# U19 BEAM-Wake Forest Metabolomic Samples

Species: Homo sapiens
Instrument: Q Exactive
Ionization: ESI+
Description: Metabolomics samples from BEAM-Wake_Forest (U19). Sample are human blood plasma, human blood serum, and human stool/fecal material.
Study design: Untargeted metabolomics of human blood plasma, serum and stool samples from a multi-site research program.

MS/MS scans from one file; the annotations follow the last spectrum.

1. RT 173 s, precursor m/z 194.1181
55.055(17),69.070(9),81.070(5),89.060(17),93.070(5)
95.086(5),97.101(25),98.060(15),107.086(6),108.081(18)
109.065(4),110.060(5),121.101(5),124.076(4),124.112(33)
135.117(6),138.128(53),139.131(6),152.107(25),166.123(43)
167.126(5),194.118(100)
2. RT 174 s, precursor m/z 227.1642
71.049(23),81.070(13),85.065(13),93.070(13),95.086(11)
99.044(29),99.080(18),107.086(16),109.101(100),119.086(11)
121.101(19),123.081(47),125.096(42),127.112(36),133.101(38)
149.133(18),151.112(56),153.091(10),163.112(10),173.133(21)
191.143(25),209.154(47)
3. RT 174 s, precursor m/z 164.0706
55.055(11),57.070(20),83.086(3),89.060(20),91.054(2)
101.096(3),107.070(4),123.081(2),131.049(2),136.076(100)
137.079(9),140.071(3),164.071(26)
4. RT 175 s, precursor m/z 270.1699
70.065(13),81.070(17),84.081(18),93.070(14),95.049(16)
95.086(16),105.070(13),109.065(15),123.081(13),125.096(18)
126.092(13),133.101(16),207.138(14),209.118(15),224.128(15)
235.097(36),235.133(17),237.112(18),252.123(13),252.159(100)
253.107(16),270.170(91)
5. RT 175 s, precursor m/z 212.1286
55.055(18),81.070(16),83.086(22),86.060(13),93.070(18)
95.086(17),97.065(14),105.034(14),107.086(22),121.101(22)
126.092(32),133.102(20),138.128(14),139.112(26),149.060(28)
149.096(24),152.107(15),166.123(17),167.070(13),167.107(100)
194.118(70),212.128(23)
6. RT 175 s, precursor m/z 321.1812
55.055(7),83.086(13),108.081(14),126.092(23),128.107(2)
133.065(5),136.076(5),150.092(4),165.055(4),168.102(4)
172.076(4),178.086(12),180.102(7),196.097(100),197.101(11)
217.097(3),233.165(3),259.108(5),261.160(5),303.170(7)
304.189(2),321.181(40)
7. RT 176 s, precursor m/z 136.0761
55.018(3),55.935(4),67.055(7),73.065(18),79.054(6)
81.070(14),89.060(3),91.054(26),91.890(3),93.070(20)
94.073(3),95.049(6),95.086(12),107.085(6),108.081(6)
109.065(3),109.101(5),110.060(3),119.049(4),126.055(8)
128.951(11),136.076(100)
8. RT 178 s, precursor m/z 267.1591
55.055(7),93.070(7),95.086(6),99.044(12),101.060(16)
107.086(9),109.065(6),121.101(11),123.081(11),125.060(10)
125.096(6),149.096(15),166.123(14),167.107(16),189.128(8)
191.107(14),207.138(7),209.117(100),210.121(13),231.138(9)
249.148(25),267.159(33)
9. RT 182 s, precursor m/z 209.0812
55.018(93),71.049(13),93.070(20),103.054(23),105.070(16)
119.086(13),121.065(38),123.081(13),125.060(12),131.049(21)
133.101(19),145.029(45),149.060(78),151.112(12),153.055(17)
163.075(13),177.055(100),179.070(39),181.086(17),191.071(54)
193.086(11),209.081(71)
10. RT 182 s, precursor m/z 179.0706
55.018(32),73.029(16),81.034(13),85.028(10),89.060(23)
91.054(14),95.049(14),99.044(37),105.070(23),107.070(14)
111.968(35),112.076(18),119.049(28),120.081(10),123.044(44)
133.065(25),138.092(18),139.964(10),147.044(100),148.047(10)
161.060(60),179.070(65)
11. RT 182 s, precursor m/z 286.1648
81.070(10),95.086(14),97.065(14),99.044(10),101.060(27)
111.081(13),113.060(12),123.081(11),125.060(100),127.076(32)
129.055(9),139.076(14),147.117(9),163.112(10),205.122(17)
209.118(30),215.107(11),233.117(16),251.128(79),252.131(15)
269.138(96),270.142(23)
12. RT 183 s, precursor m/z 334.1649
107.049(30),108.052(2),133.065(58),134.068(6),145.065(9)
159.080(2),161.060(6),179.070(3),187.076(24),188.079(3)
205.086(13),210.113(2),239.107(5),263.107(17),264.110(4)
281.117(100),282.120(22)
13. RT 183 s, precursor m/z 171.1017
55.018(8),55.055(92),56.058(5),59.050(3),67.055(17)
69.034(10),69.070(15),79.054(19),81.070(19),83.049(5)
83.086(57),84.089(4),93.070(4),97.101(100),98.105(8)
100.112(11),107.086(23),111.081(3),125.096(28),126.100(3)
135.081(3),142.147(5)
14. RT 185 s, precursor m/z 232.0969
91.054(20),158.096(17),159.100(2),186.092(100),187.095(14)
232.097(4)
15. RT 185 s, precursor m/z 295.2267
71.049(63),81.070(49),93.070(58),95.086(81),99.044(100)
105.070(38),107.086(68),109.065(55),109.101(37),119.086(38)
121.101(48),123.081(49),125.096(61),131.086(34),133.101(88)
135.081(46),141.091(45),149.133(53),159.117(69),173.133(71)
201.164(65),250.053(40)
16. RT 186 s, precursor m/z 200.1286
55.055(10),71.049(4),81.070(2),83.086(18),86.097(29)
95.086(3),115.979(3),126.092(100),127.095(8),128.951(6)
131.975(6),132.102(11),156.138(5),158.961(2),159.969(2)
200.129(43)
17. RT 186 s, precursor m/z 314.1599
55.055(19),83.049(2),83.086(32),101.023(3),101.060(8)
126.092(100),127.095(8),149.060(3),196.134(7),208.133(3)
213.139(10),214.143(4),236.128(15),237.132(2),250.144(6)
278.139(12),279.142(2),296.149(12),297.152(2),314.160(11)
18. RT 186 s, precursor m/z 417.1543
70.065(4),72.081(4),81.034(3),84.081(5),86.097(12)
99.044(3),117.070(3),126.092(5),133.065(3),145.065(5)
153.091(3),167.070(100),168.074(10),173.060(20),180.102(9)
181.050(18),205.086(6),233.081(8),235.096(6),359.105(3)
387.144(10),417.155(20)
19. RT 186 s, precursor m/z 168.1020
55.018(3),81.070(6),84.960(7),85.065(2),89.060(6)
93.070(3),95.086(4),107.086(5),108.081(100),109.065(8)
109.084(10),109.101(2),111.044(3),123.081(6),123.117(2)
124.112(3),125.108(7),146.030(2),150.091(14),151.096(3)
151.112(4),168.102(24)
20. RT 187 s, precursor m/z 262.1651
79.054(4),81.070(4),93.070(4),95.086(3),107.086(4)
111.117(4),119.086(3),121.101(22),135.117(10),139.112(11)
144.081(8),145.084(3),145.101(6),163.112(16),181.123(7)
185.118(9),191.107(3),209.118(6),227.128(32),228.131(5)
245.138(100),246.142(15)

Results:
1 (194.1181): Ion formula C11H16NO2+; adduct and structure open. Estimated probability 0.92.
2 (227.1642): Ion formula C13H23O3+; adduct and structure open.
3 (164.0706): Ion formula C9H10NO2+; adduct and structure open.
4 (270.1699): Ion formula C14H24NO4+; adduct and structure open. Estimated probability 0.99.
5 (212.1286): Ion formula C11H18NO3+; adduct and structure open.
6 (321.1812): Ion formula probably C17H25N2O4+. Estimated probability 0.81.
7 (136.0761): Ion formula C8H10NO+; adduct and structure open.
8 (267.1591): Ion formula C15H23O4+; adduct and structure open. Estimated probability 1.00.
9 (209.0812): [M+H]+ of C11H12O4. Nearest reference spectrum Sinapaldehyde, COc1cc(C=CC=O)cc(OC)c1O; the fit is partial, so an isomer is as likely. Compound class: Benzenoids / Phenols.
10 (179.0706): Ion formula C10H11O3+; adduct and structure open. Estimated probability 1.00.
11 (286.1648): Ion formula C14H24NO5+; adduct and structure open.
12 (334.1649): Likely formula C18H20O5 ([M+NH4]+, ion C18H24NO5+).
13 (171.1017): Ion formula C9H15O3+; adduct and structure open. Likely class: Lactones. Estimated probability 1.00.
14 (232.0969): Likely formula C13H13NO3 ([M+H]+, ion C13H14NO3+). Estimated probability 0.89.
15 (295.2267): Likely formula C18H30O3 ([M+H]+, ion C18H31O3+). Estimated probability 0.92.
16 (200.1286): Ion formula C10H18NO3+; adduct and structure open. Estimated probability 0.97.
17 (314.1599): Ion formula C15H24NO6+; adduct and structure open. Likely class: Carboxylic acids and derivatives. Estimated probability 0.97.
18 (417.1543): Not annotated.
19 (168.1020): Ion formula C9H14NO2+; adduct and structure open. Estimated probability 1.00.
20 (262.1651): Ion formula C12H24NO5+; adduct and structure open.
